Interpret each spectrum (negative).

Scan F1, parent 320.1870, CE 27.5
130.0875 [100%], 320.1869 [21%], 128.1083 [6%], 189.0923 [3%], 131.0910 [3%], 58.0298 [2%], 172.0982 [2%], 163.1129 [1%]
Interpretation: C18H26NO4-; most likely C18H27NO4 as [M-H]-. No structure assigned. Likely class: Carboxylic acids and derivatives.
Fragment ions: 128.1083: C7H14NO-; 130.0875: C6H12NO2-; 320.1869: precursor

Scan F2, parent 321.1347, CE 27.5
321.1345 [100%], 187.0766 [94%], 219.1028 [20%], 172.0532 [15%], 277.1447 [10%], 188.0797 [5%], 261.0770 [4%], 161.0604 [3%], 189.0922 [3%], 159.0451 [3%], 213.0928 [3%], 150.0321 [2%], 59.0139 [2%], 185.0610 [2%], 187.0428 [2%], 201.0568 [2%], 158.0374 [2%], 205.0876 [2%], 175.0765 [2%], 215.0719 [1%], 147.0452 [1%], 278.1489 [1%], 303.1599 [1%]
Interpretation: C17H21O6-; most likely C17H22O6 as [M-H]-. No structure assigned.
Fragment ions: 172.0532: C11H8O2-•; 187.0766: C12H11O2-; 219.1028: C13H15O3-; 261.0770: C14H13O5- (C3H8O lost); 277.1447: C16H21O4- (CO2 lost); 321.1345: precursor
Possible structures for C17H22O6 [M-H]- (probability): 0.15 5'-hydroxy-asperentin-8-O-methylether, COc1cc(O)cc2c1C(=O)OC(CC1CCC(O)C(C)O1)C2; 0.12 COc1cc(O)cc2c1C(=O)OOC(C)CC(O)CCCC=C2 (in silico); 0.08 COC1CCCC(C)OC(=O)Cc2cc(O)cc(O)c2C(=O)C1; 0.65 not listed

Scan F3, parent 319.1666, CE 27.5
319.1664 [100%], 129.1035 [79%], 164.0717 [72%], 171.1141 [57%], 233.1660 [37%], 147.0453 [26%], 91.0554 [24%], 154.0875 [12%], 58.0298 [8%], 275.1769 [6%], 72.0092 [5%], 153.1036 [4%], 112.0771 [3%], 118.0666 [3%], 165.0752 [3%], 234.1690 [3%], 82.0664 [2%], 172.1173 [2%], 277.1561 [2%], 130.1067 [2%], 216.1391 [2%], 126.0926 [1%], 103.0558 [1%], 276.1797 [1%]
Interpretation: Ion formula C17H23N2O4-; adduct and structure open. Likely class: Carboxylic acids and derivatives.
Fragment ions: 58.0298: C2H4NO-; 72.0092: C2H2NO2-; 91.0554: C7H7-; 112.0771: C6H10NO-; 129.1035: C6H13N2O-; 147.0453: C9H7O2-; 153.1036: C8H13N2O-; 154.0875: C8H12NO2-; 164.0717: C9H10NO2-; 171.1141: C8H15N2O2-; 233.1660: C14H21N2O- (C3H2O3 lost); 275.1769: C16H23N2O2- (CO2 lost); 319.1664: precursor

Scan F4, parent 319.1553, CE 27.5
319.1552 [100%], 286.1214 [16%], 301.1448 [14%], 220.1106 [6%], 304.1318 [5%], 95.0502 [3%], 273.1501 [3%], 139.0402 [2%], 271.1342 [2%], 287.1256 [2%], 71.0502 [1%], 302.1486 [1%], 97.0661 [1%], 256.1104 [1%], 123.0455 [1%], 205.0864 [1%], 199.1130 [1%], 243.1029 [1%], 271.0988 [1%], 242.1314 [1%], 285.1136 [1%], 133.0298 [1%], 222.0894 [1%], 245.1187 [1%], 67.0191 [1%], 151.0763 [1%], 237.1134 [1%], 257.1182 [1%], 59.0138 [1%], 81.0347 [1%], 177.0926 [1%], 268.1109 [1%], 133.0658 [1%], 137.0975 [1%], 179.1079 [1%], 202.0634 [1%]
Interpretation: Ion formula C18H23O5-; adduct and structure open.
Fragment ions: 59.0138: C2H3O2-; 67.0191: C4H3O-; 71.0502: C4H7O-; 81.0347: C5H5O-; 95.0502: C6H7O-; 97.0661: C6H9O-; 123.0455: C7H7O2-; 133.0298: C8H5O2-; 139.0402: C7H7O3-; 151.0763: C9H11O2-; 177.0926: C11H13O2-; 199.1130: C14H15O-; 205.0864: C12H13O3-; 220.1106: C13H16O3-•; 237.1134: C13H17O4- (C5H6O lost); 243.1029: C15H15O3- (C3H8O2 lost); 245.1187: C15H17O3- (C3H6O2 lost); 257.1182: C16H17O3- (C2H6O2 lost); 271.0988: C16H15O4- (C2H8O lost); 271.1342: C17H19O3- (CH4O2 lost); 273.1501: C17H21O3- (CH2O2 lost); 285.1136: C17H17O4- (CH6O lost); 286.1214: C17H18O4-•; 301.1448: C18H21O4- (H2O lost); 304.1318: C17H20O5-•; 319.1552: precursor

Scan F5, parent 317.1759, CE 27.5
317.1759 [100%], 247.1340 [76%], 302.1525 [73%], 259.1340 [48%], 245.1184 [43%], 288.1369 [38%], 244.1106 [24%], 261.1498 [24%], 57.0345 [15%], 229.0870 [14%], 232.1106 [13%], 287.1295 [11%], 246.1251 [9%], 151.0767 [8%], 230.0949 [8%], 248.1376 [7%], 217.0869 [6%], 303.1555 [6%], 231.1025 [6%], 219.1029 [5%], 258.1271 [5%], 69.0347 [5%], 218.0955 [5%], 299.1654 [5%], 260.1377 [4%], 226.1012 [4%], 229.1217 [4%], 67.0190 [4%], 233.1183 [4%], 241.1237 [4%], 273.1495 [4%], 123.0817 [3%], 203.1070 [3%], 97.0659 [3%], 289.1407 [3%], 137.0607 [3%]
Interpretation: C19H25O4-; most likely C19H26O4 as [M-H]-. No structure assigned.
Fragment ions: 57.0345: C3H5O-; 67.0190: C4H3O-; 69.0347: C4H5O-; 97.0659: C6H9O-; 123.0817: C8H11O-; 137.0607: C8H9O2-; 151.0767: C9H11O2-; 217.0869: C13H13O3-; 219.1029: C13H15O3- (C6H10O lost); 229.0870: C14H13O3- (C5H12O lost); 230.0949: C14H14O3-•; 231.1025: C14H15O3- (C5H10O lost); 232.1106: C14H16O3-•; 233.1183: C14H17O3- (C5H8O lost); 241.1237: C16H17O2- (C3H8O2 lost); 244.1106: C15H16O3-•; 245.1184: C15H17O3- (C4H8O lost); 247.1340: C15H19O3- (C4H6O lost); 259.1340: C16H19O3- (C3H6O lost); 261.1498: C16H21O3- (C3H4O lost); 273.1495: C17H21O3- (C2H4O lost); 287.1295: C17H19O4- (C2H6 lost); 288.1369: C17H20O4-•; 299.1654: C19H23O3- (H2O lost); 302.1525: C18H22O4-•; 317.1759: precursor

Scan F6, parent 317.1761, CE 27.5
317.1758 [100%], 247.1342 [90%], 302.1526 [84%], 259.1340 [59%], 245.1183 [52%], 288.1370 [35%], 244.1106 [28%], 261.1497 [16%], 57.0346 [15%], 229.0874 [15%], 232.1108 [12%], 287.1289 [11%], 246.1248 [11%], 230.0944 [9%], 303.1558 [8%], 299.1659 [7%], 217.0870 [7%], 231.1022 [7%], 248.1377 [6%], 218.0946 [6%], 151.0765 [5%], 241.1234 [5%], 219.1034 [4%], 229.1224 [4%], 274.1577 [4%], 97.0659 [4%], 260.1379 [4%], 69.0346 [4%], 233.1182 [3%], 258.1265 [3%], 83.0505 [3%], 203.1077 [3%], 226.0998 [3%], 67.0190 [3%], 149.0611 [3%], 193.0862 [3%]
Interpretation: C19H25O4-; most likely C19H26O4 as [M-H]-. No structure assigned.
Fragment ions: 57.0346: C3H5O-; 69.0346: C4H5O-; 97.0659: C6H9O-; 151.0765: C9H11O2-; 217.0870: C13H13O3-; 219.1034: C13H15O3- (C6H10O lost); 229.0874: C14H13O3- (C5H12O lost); 231.1022: C14H15O3- (C5H10O lost); 232.1108: C14H16O3-•; 241.1234: C16H17O2- (C3H8O2 lost); 244.1106: C15H16O3-•; 245.1183: C15H17O3- (C4H8O lost); 247.1342: C15H19O3- (C4H6O lost); 259.1340: C16H19O3- (C3H6O lost); 261.1497: C16H21O3- (C3H4O lost); 287.1289: C17H19O4- (C2H6 lost); 288.1370: C17H20O4-•; 299.1659: C19H23O3- (H2O lost); 302.1526: C18H22O4-•; 317.1758: precursor

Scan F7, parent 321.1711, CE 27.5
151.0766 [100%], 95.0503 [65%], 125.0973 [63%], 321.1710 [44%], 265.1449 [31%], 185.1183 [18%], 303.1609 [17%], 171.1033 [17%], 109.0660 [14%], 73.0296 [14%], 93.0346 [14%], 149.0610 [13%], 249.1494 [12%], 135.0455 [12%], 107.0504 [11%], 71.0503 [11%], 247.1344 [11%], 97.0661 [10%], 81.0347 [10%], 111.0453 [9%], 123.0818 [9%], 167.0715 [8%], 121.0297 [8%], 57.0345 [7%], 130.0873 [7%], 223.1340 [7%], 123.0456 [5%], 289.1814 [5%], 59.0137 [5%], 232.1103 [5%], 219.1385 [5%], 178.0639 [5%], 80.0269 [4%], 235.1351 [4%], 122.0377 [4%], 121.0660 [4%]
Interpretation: Ion formula C18H25O5-; adduct and structure open.
Fragment ions: 57.0345: C3H5O-; 59.0137: C2H3O2-; 71.0503: C4H7O-; 73.0296: C3H5O2-; 81.0347: C5H5O-; 93.0346: C6H5O-; 95.0503: C6H7O-; 97.0661: C6H9O-; 107.0504: C7H7O-; 109.0660: C7H9O-; 111.0453: C6H7O2-; 121.0297: C7H5O2-; 123.0456: C7H7O2-; 123.0818: C8H11O-; 125.0973: C8H13O-; 135.0455: C8H7O2-; 149.0610: C9H9O2-; 151.0766: C9H11O2-; 167.0715: C9H11O3-; 171.1033: C9H15O3-; 185.1183: C10H17O3-; 219.1385: C14H19O2-; 223.1340: C13H19O3- (C5H6O2 lost); 235.1351: C14H19O3- (C4H6O2 lost); 247.1344: C15H19O3- (C3H6O2 lost); 249.1494: C15H21O3- (C3H4O2 lost); 265.1449: C15H21O4- (C3H4O lost); 303.1609: C18H23O4- (H2O lost); 321.1710: precursor

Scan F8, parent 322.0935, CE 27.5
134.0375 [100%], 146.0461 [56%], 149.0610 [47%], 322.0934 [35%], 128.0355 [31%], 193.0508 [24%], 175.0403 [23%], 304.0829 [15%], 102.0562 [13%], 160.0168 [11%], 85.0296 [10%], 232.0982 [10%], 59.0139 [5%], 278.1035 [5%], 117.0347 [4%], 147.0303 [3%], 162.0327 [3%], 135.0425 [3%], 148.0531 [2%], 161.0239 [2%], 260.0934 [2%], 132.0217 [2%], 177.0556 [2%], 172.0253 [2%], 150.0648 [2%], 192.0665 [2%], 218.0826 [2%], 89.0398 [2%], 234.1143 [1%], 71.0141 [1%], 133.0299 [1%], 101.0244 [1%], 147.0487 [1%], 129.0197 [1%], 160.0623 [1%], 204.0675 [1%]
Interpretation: Ion formula C15H16NO7-; adduct and structure open. Likely class: Carboxylic acids and derivatives.
Fragment ions: 59.0139: C2H3O2-; 85.0296: C4H5O2-; 102.0562: C4H8NO2-; 128.0355: C5H6NO3-; 134.0375: C8H6O2-•; 146.0461: C5H8NO4-; 149.0610: C9H9O2-; 175.0403: C10H7O3-; 193.0508: C10H9O4-; 232.0982: C13H14NO3- (C2H2O4 lost); 278.1035: C14H16NO5- (CO2 lost); 304.0829: C15H14NO6- (H2O lost); 322.0934: precursor

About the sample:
Study organism: Leonurus japonicus
Instrument: Q Exactive
Study: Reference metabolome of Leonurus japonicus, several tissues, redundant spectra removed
